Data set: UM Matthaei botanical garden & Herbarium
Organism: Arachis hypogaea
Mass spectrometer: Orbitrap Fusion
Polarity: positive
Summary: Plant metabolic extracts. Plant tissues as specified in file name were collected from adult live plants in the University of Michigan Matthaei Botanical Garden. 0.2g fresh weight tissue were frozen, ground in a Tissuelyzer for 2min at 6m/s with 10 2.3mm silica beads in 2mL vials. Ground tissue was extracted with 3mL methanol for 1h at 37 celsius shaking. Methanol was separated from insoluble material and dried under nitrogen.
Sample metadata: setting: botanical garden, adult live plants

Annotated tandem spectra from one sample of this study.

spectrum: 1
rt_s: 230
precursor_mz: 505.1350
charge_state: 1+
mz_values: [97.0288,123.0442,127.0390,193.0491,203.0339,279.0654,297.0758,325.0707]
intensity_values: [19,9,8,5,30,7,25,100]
Composition C24H25O12+; not identified further. Estimated probability 0.96.
Annotated peaks: 325.0707 = C18H13O6+; 297.0758 = C17H13O5+; 279.0654 = C17H11O4+; 203.0339 = C11H7O4+; 193.0491 = C10H9O4+; 127.0390 = C6H7O3+; 123.0442 = C7H7O2+; 97.0288 = C5H5O2+

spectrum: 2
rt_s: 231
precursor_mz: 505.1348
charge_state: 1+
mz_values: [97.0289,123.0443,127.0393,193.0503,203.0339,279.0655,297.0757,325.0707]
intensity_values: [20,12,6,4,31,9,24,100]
Composition C24H25O12+; not identified further. Estimated probability 0.96.
Annotated peaks: 325.0707 = C18H13O6+; 297.0757 = C17H13O5+; 279.0655 = C17H11O4+; 203.0339 = C11H7O4+; 193.0503 = C10H9O4+; 127.0393 = C6H7O3+; 123.0443 = C7H7O2+; 97.0289 = C5H5O2+

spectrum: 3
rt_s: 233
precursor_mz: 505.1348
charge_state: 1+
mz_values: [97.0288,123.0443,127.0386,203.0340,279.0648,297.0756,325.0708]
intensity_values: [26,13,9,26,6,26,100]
Composition C24H25O12+; not identified further. Estimated probability 0.96.
Annotated peaks: 325.0708 = C18H13O6+; 297.0756 = C17H13O5+; 279.0648 = C17H11O4+; 203.0340 = C11H7O4+; 127.0386 = C6H7O3+; 123.0443 = C7H7O2+; 97.0288 = C5H5O2+

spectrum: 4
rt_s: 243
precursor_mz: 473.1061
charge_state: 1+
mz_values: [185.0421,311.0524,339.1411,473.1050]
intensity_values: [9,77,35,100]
C21H22NaO11+; most likely C21H22O11 as [M+Na]+. No structure assigned. Estimated probability 0.96.
Annotated peaks: 473.1050 = C21H22NaO11+ precursor; 311.0524 = C15H12NaO6+; 185.0421 = C6H10NaO5+

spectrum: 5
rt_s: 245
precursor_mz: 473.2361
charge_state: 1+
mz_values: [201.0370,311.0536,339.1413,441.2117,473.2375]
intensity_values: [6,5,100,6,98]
C21H38NaO10+; most likely C21H38O10 as [M+Na]+. No structure assigned. Estimated probability 0.95.
Annotated peaks: 473.2375 = C21H38NaO10+ precursor; 441.2117 = C20H34NaO9+; 339.1413 = C15H24NaO7+; 201.0370 = C6H10NaO6+

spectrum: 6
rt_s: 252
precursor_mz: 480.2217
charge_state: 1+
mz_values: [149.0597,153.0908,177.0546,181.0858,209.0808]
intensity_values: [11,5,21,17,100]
C24H34NO9+; most likely C24H30O9 as [M+NH4]+. No structure assigned. Estimated probability 0.96.
Annotated peaks: 209.0808 = C11H13O4+; 181.0858 = C10H13O3+; 177.0546 = C10H9O3+; 153.0908 = C9H13O2+; 149.0597 = C9H9O2+

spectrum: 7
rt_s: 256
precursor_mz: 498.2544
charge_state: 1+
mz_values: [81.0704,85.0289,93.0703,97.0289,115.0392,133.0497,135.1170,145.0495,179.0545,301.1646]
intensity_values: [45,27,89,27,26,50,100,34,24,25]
C21H40NO12+; most likely C21H36O12 as [M+NH4]+. No structure assigned. Estimated probability 0.97.
Annotated peaks: 301.1646 = C15H25O6+; 179.0545 = C6H11O6+; 145.0495 = C6H9O4+; 135.1170 = C10H15+; 133.0497 = C5H9O4+; 115.0392 = C5H7O3+; 97.0289 = C5H5O2+; 93.0703 = C7H9+; 85.0289 = C4H5O2+; 81.0704 = C6H9+

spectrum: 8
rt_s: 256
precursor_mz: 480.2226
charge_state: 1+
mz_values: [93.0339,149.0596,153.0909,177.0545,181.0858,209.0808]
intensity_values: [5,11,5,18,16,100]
C24H34NO9+; most likely C24H30O9 as [M+NH4]+. No structure assigned. Estimated probability 0.96.
Annotated peaks: 209.0808 = C11H13O4+; 181.0858 = C10H13O3+; 177.0545 = C10H9O3+; 153.0909 = C9H13O2+; 149.0596 = C9H9O2+; 93.0339 = C6H5O+

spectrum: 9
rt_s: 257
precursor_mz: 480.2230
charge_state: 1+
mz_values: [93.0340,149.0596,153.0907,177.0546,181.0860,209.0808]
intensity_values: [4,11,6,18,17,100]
C24H34NO9+; most likely C24H30O9 as [M+NH4]+. No structure assigned. Estimated probability 0.96.
Annotated peaks: 209.0808 = C11H13O4+; 181.0860 = C10H13O3+; 177.0546 = C10H9O3+; 153.0907 = C9H13O2+; 149.0596 = C9H9O2+; 93.0340 = C6H5O+

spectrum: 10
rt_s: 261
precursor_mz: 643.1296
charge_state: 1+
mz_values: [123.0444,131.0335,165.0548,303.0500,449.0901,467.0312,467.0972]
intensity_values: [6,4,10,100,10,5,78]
C30H27O16+; most likely C30H26O16 as [M+H]+. No structure assigned. Estimated probability 0.99.
Annotated peaks: 467.0972 = C24H19O10+; 303.0500 = C15H11O7+; 165.0548 = C9H9O3+; 131.0335 = C5H7O4+; 123.0444 = C7H7O2+

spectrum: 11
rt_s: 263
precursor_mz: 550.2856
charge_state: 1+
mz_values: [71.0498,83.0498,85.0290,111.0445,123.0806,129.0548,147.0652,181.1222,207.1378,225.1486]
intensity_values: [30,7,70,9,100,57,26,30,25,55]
C25H44NO12+; most likely C25H40O12 as [M+NH4]+. No structure assigned. Estimated probability 0.99.
Annotated peaks: 225.1486 = C13H21O3+; 207.1378 = C13H19O2+; 181.1222 = C11H17O2+; 147.0652 = C6H11O4+; 129.0548 = C6H9O3+; 123.0806 = C8H11O+; 111.0445 = C6H7O2+; 85.0290 = C4H5O2+; 83.0498 = C5H7O+; 71.0498 = C4H7O+

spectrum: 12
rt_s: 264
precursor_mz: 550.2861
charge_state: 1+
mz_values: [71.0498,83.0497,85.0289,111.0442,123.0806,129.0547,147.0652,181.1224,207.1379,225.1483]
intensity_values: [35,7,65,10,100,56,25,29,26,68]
C25H44NO12+; most likely C25H40O12 as [M+NH4]+. No structure assigned. Estimated probability 0.99.
Annotated peaks: 225.1483 = C13H21O3+; 207.1379 = C13H19O2+; 181.1224 = C11H17O2+; 147.0652 = C6H11O4+; 129.0547 = C6H9O3+; 123.0806 = C8H11O+; 111.0442 = C6H7O2+; 85.0289 = C4H5O2+; 83.0497 = C5H7O+; 71.0498 = C4H7O+
